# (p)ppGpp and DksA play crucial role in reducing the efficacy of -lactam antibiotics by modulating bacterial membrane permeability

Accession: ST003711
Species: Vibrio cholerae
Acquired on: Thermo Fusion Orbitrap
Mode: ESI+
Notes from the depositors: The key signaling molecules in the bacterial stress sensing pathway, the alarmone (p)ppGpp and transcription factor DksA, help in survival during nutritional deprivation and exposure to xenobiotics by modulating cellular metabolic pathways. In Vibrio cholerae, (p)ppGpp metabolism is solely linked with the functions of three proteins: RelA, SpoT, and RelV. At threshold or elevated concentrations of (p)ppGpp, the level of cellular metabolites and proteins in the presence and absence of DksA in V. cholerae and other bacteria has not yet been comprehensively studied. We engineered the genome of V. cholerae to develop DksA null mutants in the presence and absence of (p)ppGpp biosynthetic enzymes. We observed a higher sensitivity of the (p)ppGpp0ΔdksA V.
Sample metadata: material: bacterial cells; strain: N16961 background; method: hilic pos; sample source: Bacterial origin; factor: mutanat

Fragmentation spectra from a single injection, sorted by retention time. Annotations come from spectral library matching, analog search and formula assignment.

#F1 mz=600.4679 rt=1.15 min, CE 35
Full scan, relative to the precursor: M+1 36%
57.0703 170 C4H9+
71.0860 242 C5H11+
85.1017 176 C6H13+
89.0602 999 C4H9O2+
133.0865 491 C6H13O3+
177.1129 187 C8H17O4+
257.2486 151 C16H33O2+
301.2749 97 C18H37O3+
583.4441 334 C30H63O10+ (loss of NH3)
600.4706 170 precursor
Assignment: Level 2: Polidocanol | C30H62O10 | [M+NH4]+ | CCCCCCCCCCCCOCCOCCOCCOCCOCCOCCOCCOCCOCCO The spectrum does not place double bonds or branches.

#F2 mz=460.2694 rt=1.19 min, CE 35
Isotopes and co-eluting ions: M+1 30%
69.0340 47 C4H5O+
107.0862 78 C8H11+
119.0861 999 C9H11+
135.0810 240 C9H11O+
281.1398 43 C15H21O5+ (loss of C11H17NO)
415.2137 117 C24H31O6+ (loss of C2H7N)
Assignment: The ion is best explained as C26H38NO6+.

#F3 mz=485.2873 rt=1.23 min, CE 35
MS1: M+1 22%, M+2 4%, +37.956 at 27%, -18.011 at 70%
57.0703 77
71.0860 90
81.0704 48
85.1017 57
95.0861 55
98.9847 64
109.1016 32 C8H13+
155.0111 101 C3H8O5P+
313.2752 999 C19H37O3+ (loss of C3H9O6P)
449.2681 104 C22H42O7P+ (loss of 2 H2O)
Assignment: Level 3: C22H45O9P | [M+H]+ | LPG 16:0 or isomer. Compound class: lysophosphatidylglycerol.

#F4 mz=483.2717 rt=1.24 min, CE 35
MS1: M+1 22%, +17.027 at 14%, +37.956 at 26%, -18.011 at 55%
69.0703 90 C5H9+
81.0704 87 C6H9+
83.0860 79 C6H11+
95.0860 65 C7H11+
98.9847 71 H4O4P+
102.0919 98
121.1018 55 C9H13+
155.0112 78 C3H8O5P+
311.2594 999 C19H35O3+ (loss of C3H9O6P)
447.2530 69 C22H40O7P+ (loss of 2 H2O)
Assignment: Likely formula C22H43O9P ([M+H]+, ion C22H44O9P+). Likely class: Glycerophospholipids. Confidence 0.96.

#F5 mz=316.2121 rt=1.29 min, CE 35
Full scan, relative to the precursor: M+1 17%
62.0604 51 C2H8NO+
81.0703 127 C6H9+
84.0813 83 C5H10N+
102.0919 999 C5H12NO+
115.0394 47 C5H7O3+
123.1174 191 C9H15+ (loss of C7H15NO5)
128.1077 34
316.2132 447 precursor
Assignment: Likely formula C16H29NO5 ([M+H]+, ion C16H30NO5+). Confidence 0.90.
Candidates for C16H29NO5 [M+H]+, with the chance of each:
- 11% COC(=O)CCC(=O)OCCN1C(C)(C)CC(O)CC1(C)C
- 3% CC1(C)CC(OC(=O)CCCC(=O)O)CC(C)(C)N1CCO (in silico)
- 3% COC(=O)CCC(=O)OC1CC(C)(C)N(CCO)C(C)(C)C1 (in silico)
- 83% not listed

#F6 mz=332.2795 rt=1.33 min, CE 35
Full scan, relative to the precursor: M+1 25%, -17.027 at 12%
58.0655 319
87.0446 234 C4H7O2+
91.0547 999 C7H7+
240.2696 300 C16H34N+ (loss of C2H4O4)
273.2633 32
274.2654 35
332.2818 64 precursor
Assignment: The ion is C18H38NO4+. Likely class: Fatty Acyls. Confidence 0.99.

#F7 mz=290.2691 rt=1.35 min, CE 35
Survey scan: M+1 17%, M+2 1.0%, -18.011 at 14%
57.0703 20 C4H9+
58.0655 43 C3H8N+
71.0860 29 C5H11+
74.0605 79 C3H8NO+
88.0763 288 C4H10NO+
118.0869 57 C5H12NO2+ (loss of C11H24O)
122.0818 50 C4H12NO3+ (loss of C12H24)
242.2490 398 C15H32NO+ (loss of CH4O2)
272.2596 19 C16H34NO2+ (loss of H2O)
290.2704 999 precursor
Assignment: Tentative composition C16H36NO3+. Confidence 0.50.

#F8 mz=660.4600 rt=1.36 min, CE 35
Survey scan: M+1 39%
67.0547 68 C5H7+
69.0703 77 C5H9+
81.0704 95 C6H9+
83.0860 109 C6H11+
93.0704 45 C7H9+
95.0861 90 C7H11+
109.1018 60 C8H13+
121.1018 89 C9H13+
135.1175 68 C10H15+
519.4432 999 C33H59O4+ (loss of C2H8NO4P)
Assignment: Fragments are those of a phosphatidylethanolamine. Mass fits PE 30:2, C35H66NO8P, as [M+H]+.

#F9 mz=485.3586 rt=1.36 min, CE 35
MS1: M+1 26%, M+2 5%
81.0704 40 C6H9+
84.0813 53 C5H10N+
102.0920 909 C5H12NO+
123.1175 86 C9H15+
128.1076 53 C7H14NO+
184.1704 50 C11H22NO+
302.1976 96 C15H28NO5+ (loss of C11H21NO)
324.3276 130 C21H42NO+ (loss of C5H7NO5)
485.3608 999 precursor
Assignment: The ion is C26H49N2O6+. Likely class: Piperidines. Confidence 0.99.

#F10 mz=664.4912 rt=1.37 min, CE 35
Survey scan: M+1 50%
57.0703 72 C4H9+
67.0547 53 C5H7+
69.0704 57 C5H9+
71.0860 95 C5H11+
81.0704 76 C6H9+
85.1017 51 C6H13+
95.0861 127 C7H11+
109.1017 59 C8H13+
522.4620 117
523.4725 999
Assignment: Fragments are those of a phosphatidylethanolamine. Mass fits PE 30:0, C35H70NO8P, as [M+H]+.

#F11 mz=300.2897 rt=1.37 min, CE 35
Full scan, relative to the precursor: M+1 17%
57.0702 106 C4H9+
58.0655 304 C3H8N+
71.0858 49 C5H11+
85.1015 27 C6H13+
89.0604 58
102.9668 12
104.0712 193 C4H10NO2+ (loss of C14H28)
133.0865 21
283.1769 16
300.2910 999 precursor
Assignment: The ion is C18H38NO2+. Confidence 1.00.
Candidates, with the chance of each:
- 6% laurcetium, CCCCCCCCCCCC[N+](C)(C)CC(=O)OCC as [M]+
- 4% carboxymethyl-dimethyl-tetradecylazanium, CCCCCCCCCCCCCC[N+](C)(C)CC(=O)O as [M+H]+
- 90% not listed

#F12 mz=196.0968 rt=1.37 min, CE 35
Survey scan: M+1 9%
59.0494 92
91.0547 853 C7H7+ benzyl/tropylium
95.9428 87
105.0340 85
119.0497 342 C8H7O+ (loss of C2H7NO2)
136.0764 999 C8H10NO+ tyrosine immonium
137.0604 669 C8H9O2+ (loss of C2H5NO)
147.0443 117 C9H7O2+ (loss of CH7NO)
160.9226 92
179.0710 213 C10H11O3+ (loss of NH3)
Assignment: [M+H]+ of Tyrosine methyl ester (C10H13NO3); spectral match. COC(=O)C(N)Cc1ccc(O)cc1

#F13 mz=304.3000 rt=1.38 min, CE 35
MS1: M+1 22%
58.0657 142 C3H8N+
91.0549 847 C7H7+
212.2385 276 C14H30N+ (loss of C7H8)
304.3016 999 precursor
Assignment: Benzododecinium, CCCCCCCCCCCC[N+](C)(C)Cc1ccccc1 or a close isomer (C21H38N, [M]+). Likely class: Benzene and substituted derivatives. Confidence 0.97.
Candidates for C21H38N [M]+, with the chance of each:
- 97% Benzododecinium, CCCCCCCCCCCC[N+](C)(C)Cc1ccccc1
- 3% not listed

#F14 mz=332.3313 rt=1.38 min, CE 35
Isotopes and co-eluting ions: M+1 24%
58.0656 214 C3H8N+
91.0549 682 C7H7+
240.2699 250 C16H34N+ (loss of C7H8)
332.3330 999 precursor
Assignment: Benzyl-dimethyl-tetradecylammonium, CCCCCCCCCCCCCC[N+](C)(C)Cc1ccccc1 or a close isomer (C23H42N, [M]+). Likely class: Benzene and substituted derivatives. Confidence 0.97.
Candidates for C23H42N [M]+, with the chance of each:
- 97% Benzyl-dimethyl-tetradecylammonium, CCCCCCCCCCCCCC[N+](C)(C)Cc1ccccc1
- 3% not listed

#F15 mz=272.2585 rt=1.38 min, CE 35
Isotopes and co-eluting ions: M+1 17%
57.0703 105 C4H9+
58.0655 311 C3H8N+
71.0860 52 C5H11+
85.1015 23 C6H13+ (loss of C10H21NO2)
104.0712 214 C4H10NO2+ (loss of C12H24)
272.2596 999 precursor
Assignment: The ion is C16H34NO2+. Likely class: Carboxylic acids and derivatives. Confidence 1.00.

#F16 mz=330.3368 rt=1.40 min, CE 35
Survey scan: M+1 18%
57.0703 33 C4H9+
58.0656 13 C3H8N+
70.0656 80 C4H8N+
71.0860 18 C5H11+
88.0762 107 C4H10NO+
102.0919 32 C5H12NO+
106.0868 60 C4H12NO2+
272.2596 60
312.3274 59 C20H42NO+ (loss of H2O)
330.3382 999 precursor
Assignment: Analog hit: Lauryldiethanolamine | CCCCCCCCCCCCN(CCO)CCO | [M+H]+ | delta +56.0626 | +C4H8. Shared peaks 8, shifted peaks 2. So [M+H]+ of C20H43NO2. Probably C4H8 more (longer chain); the site is not known. The scaffold is a hypothesis.

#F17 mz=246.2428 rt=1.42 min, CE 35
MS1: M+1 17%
57.0702 62 C4H9+ (loss of C10H23NO2)
70.0655 133
71.0860 21 C5H11+ (loss of C9H21NO2)
88.0762 154
102.0919 53
106.0868 74
112.8960 11
202.2171 10 C12H28NO+ (loss of C2H4O)
228.2331 61 C14H30NO+ (loss of H2O)
246.2438 999 precursor
Assignment: The ion is C14H32NO2+. Confidence 1.00.

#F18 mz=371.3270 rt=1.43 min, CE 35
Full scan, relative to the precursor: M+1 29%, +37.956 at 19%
71.0857 67 C5H11+
268.2645 999 C17H34NO+ (loss of C4H9NO2)
Assignment: Myristamidopropyl betaine, C21H43N2O3, [M]+, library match (level 2). SMILES [N+](C)(C)(CCCNC(=O)CCCCCCCCCCCCC)CC(=O)O Chain, branch and double-bond positions are not determined.

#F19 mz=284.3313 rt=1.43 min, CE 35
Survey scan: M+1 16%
57.0701 37 C4H9+
59.0607 15
60.0812 189 C3H10N+
64.9246 11
90.8676 11
112.8959 18
284.3323 999 precursor
Assignment: Likely formula C19H42N ([M]+, ion C19H42N+). Likely class: Organonitrogen compounds. Confidence 0.96.
Candidates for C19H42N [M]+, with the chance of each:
- 10% cetrimonium, CCCCCCCCCCCCCCCC[N+](C)(C)C
- 90% not listed

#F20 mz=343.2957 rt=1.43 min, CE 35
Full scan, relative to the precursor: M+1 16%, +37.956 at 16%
57.0700 62 C4H9+
71.0859 33 C5H11+
95.0858 35 C7H11+
240.2332 999 C15H30NO+ (loss of C4H9NO2)
Assignment: Putatively Lauramidopropyl betaine (C19H39N2O3, [M]+): CCCCCCCCCCCC(=O)NCCC[N+](C)(C)CC(=O)O Branching and double-bond position are not determined by this spectrum. Class: Organic acids and derivatives > Carboxylic acids and derivatives.

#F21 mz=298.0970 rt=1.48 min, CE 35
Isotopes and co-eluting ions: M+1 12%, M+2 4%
61.0111 56 C2H5S+
136.0624 999 C5H6N5+ protonated adenine
298.0986 35 precursor
Assignment: Neutral formula C11H15N5O3S ([M+H]+); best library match 5'-methylthioadenosine, SMILES CSCC1OC(n2cnc3c(N)ncnc32)C(O)C1O.

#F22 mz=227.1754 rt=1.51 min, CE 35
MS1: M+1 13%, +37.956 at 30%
59.9633 47
69.0702 212 C5H9+ (loss of C7H14N2O2)
79.0545 127 C6H7+ (loss of C6H16N2O2)
96.0812 515 C6H10N+ (loss of C6H13NO2)
97.0652 65 C6H9O+ (loss of C6H14N2O)
113.1077 65 C6H13N2+ (loss of C6H10O2)
114.0919 362 C6H12NO+ (loss of C6H11NO)
207.9789 47
209.1659 231 C12H21N2O+ (loss of H2O)
227.1764 999 precursor
Assignment: The ion is C12H23N2O2+. Confidence 0.99.

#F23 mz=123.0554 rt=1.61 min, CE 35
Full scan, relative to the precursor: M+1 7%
80.0500 696 C5H6N+ (loss of HNCO)
96.0449 224 C5H6NO+ (loss of HCN)
123.0560 999 precursor
Assignment: [M+H]+, C6H6N2O, O=C(N)c1cccnc1, Nicotinamide [level 2] The spectrum does not separate it from Isonicotinamide (NC(=O)c1ccncc1).

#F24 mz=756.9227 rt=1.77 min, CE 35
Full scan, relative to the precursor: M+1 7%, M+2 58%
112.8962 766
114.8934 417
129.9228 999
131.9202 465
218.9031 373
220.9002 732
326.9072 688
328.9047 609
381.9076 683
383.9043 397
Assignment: No annotation.

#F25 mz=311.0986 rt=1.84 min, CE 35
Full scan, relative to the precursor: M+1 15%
137.0464 999 C5H5N4O+ (loss of C7H10O5)
Assignment: Likely formula C12H14N4O6 ([M+H]+, ion C12H15N4O6+). Likely class: Purine nucleosides. Confidence 1.00.
Candidates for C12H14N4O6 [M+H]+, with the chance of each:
- 28% CC(=O)OCC1OC(n2cnc3c(=O)[nH]cnc32)C(O)C1O
- 72% not listed

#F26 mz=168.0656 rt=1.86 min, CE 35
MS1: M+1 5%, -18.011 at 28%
65.0390 39
67.0546 180 C5H7+ (loss of C3H3NO3)
77.0389 52 C6H5+ (loss of C2H5NO3)
88.9700 39
94.0656 411 C6H8N+ (loss of C2H2O3)
106.0655 56 C7H8N+ (loss of CH2O3)
122.0606 218 C7H8NO+ (loss of CH2O2)
146.0918 35
150.0556 999 C8H8NO2+ (loss of H2O)
168.0663 258 precursor
Assignment: Likely formula C8H9NO3 ([M+H]+, ion C8H10NO3+). Confidence 0.99.
Candidates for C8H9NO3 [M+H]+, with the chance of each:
- 15% Pyridoxal, Cc1ncc(CO)c(C=O)c1O
- 85% not listed

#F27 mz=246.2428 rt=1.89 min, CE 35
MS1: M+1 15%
57.0703 78 C4H9+ (loss of C10H23NO2)
70.0656 143
71.0858 20 C5H11+ (loss of C9H21NO2)
88.0762 173
102.0919 55
106.0869 95
112.8963 12
128.8280 11
228.2333 68 C14H30NO+ (loss of H2O)
246.2438 999 precursor
Assignment: The ion is C14H32NO2+. Confidence 1.00.

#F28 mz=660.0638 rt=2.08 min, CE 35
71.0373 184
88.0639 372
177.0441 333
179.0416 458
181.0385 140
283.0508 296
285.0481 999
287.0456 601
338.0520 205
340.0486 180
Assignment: Unknown.

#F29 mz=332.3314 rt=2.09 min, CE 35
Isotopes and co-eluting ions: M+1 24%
58.0655 239 C3H8N+
91.0548 683 C7H7+
240.2696 229 C16H34N+ (loss of C7H8)
332.3327 999 precursor
Assignment: Benzyl-dimethyl-tetradecylammonium, CCCCCCCCCCCCCC[N+](C)(C)Cc1ccccc1 or a close isomer (C23H42N, [M]+). Confidence 0.97.
Candidates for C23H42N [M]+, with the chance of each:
- 97% Benzyl-dimethyl-tetradecylammonium, CCCCCCCCCCCCCC[N+](C)(C)Cc1ccccc1
- 3% not listed

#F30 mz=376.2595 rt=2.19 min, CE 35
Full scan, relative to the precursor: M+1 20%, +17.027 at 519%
57.0703 112 C4H9+
126.0553 16 C6H8NO2+
209.1292 39 C11H17N2O2+ (loss of C10H17NO)
218.1297 22 C12H16N3O+ (loss of C9H18O2)
219.1129 11 C12H15N2O2+ (loss of C9H19NO)
275.1761 28 C16H23N2O2+ (loss of C5H11NO)
292.2030 54 C16H26N3O2+ (loss of C5H8O)
293.1873 63 C16H25N2O3+ (loss of C5H9N)
302.1873 97 C17H24N3O2+ (loss of C4H10O)
376.2611 999 precursor
Assignment: The ion is C21H34N3O3+. Confidence 0.97.
